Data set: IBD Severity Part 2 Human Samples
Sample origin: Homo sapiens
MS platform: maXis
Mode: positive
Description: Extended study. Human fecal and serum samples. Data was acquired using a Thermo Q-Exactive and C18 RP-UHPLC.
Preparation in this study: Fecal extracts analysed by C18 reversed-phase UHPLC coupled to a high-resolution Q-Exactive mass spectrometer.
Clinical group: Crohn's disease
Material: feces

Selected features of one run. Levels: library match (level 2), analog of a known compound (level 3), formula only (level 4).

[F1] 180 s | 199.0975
* 65.038 (15%) C5H5+
* 77.038 (24%) C6H5+
* 79.053 (7%) C6H7+
* 91.055 (15%)
* 92.025 (11%) C6H4O+•
* 93.033 (15%) C6H5O+
* 95.049 (17%) C6H7O+
* 103.053 (20%) C8H7+ (C2H8O4 lost)
* 105.044 (17%)
* 109.027 (9%)
* 110.036 (42%) C6H6O2+•
* 111.042 (11%)
* 121.028 (100%) C7H5O2+ (C3H10O2 lost)
* 122.035 (72%) C7H6O2+•
Result: Level 3: C10H14O4 | [M+H]+ | Guaifenesin or isomer | COc1ccccc1OCC(O)CO. Class: Benzenoids / Phenol ethers.

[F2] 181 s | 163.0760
* 77.037 (48%) C6H5+ (C4H6O2 lost)
* 78.043 (10%)
* 79.053 (10%) C6H7+ (C4H4O2 lost)
* 91.054 (100%) C7H7+ (C3H4O2 lost)
* 92.024 (10%)
* 95.048 (9%) C6H7O+ (C4H4O lost)
* 103.053 (38%) C8H7+ (C2H4O2 lost)
* 105.043 (11%)
* 119.049 (11%) C8H7O+ (C2H4O lost)
* 120.055 (12%)
* 121.028 (19%) C7H5O2+ (C3H6 lost)
* 122.034 (10%)
* 131.048 (14%) C9H7O+ (CH4O lost)
* 147.045 (13%)
Result: Composition C10H11O2+; not identified further. Estimated probability 1.00.

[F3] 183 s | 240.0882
* 79.041 (11%) C5H5N+•
* 106.064 (45%) C7H8N+
* 107.036 (23%) C6H5NO+•
* 134.059 (38%) C8H8NO+
* 135.031 (71%) C7H5NO2+•
* 136.034 (10%)
* 147.982 (4%)
* 153.041 (32%) C7H7NO3+•
* 153.999 (4%)
* 162.054 (100%) C9H8NO2+ (C2H6O3 lost)
* 163.058 (6%)
* 172.010 (11%)
* 180.065 (13%) C9H10NO3+ (C2H4O2 lost)
* 184.008 (4%)
Result: Ion C11H14NO5+, likely [M+H]+ of C11H13NO5; structure open. Likely class: Carboxylic acids and derivatives. Estimated probability 0.98.

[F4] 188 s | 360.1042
* 70.063 (9%)
* 86.095 (11%)
* 107.072 (19%) C7H9N+•
* 120.080 (10%)
* 122.058 (9%)
* 134.048 (18%)
* 135.068 (9%)
* 149.070 (100%) C8H9N2O+
* 150.053 (25%) C8H8NO2+
* 180.012 (18%)
* 180.034 (25%)
* 181.071 (12%)
* 212.037 (70%) C9H10NO3S+
* 327.121 (19%) C17H17N3O4+•
Result: Formula C17H17N3O4S, ion [M+H]+. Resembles Omeprazole sulfide 5-carboxylic acid (COc1ccc2nc(SCc3ncc(C(=O)O)c(OC)c3C)[nH]c2c1) but not peak for peak; possibly an isomer.

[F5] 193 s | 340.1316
* 84.079 (10%)
* 86.097 (11%)
* 115.053 (10%) C9H7+
* 117.057 (19%) C8H7N+•
* 130.064 (68%) C9H8N+
* 132.080 (46%) C9H10N+
* 133.084 (11%)
* 134.024 (10%)
* 142.065 (11%) C10H8N+
* 144.080 (19%) C10H10N+
* 159.091 (100%) C10H11N2+
* 160.092 (10%)
* 170.057 (11%)
* 305.054 (11%)
Result: Ion C18H18N3O4+, likely [M+H]+ of C18H17N3O4; structure open. Estimated probability 0.93.
Structure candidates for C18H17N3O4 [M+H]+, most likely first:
- NC(Cc1c[nH]c2ccccc12)C(=O)Nc1ccc(O)c(C(=O)O)c1 (in silico) (0.22)
- not listed (0.78)

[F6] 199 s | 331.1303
* 108.080 (44%) C7H10N+
* 118.027 (11%)
* 146.023 (15%)
* 197.106 (13%) C13H13N2+
* 212.091 (11%) C10H14NO4+
* 225.101 (12%) C14H13N2O+
* 226.109 (11%) C14H14N2O+•
* 257.128 (17%) C15H17N2O2+ (C2H2O3 lost)
* 285.122 (12%) C16H17N2O3+ (CH2O2 lost)
* 295.107 (38%) C17H15N2O3+ (2 H2O lost)
* 296.114 (11%)
* 313.117 (100%) C17H17N2O4+ (H2O lost)
* 314.122 (20%)
* 331.128 (14%) C17H19N2O5+ (precursor)
Result: Ion C17H19N2O5+, likely [M+H]+ of C17H18N2O5; structure open. Estimated probability 0.91.

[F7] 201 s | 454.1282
* 86.097 (6%)
* 120.081 (8%)
* 138.088 (8%)
* 284.079 (5%)
* 299.101 (9%)
* 364.090 (10%)
* 375.072 (6%) C19H11N4O5+ (CH6FN3 lost)
* 390.110 (10%) C19H13FN7O2+ (CH2O2 + H2O lost)
* 400.094 (5%) C20H11FN7O2+ (3 H2O lost)
* 418.102 (100%) C20H13FN7O3+ (2 H2O lost)
* 419.108 (26%)
* 436.114 (66%) C20H15FN7O4+ (H2O lost)
* 437.121 (11%)
* 454.124 (8%) C20H17FN7O5+ (precursor)
Result: The ion is best explained as C20H17FN7O5+.

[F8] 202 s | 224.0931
* 80.049 (42%) C5H6N+
* 81.032 (5%)
* 92.050 (7%)
* 93.034 (4%) C6H5O+
* 95.036 (5%)
* 108.043 (100%) C6H6NO+
* 110.059 (7%) C6H8NO+
* 136.039 (55%) C7H6NO2+ (C4H8O2 lost)
* 137.041 (7%)
* 206.080 (16%) C11H12NO3+ (H2O lost)
Result: Ion C11H14NO4+, likely [M+H]+ of C11H13NO4; structure open. Likely class: Benzene and substituted derivatives. Estimated probability 0.97.
Structure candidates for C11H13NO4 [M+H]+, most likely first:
- 5-(butanoylamino)-2-hydroxybenzoic acid, CCCC(=O)Nc1ccc(O)c(C(=O)O)c1 (0.48)
- 2-hydroxy-5-(2-methylpropanoylamino)benzoic acid, CC(C)C(=O)Nc1ccc(O)c(C(=O)O)c1 (0.06)
- not listed (0.46)
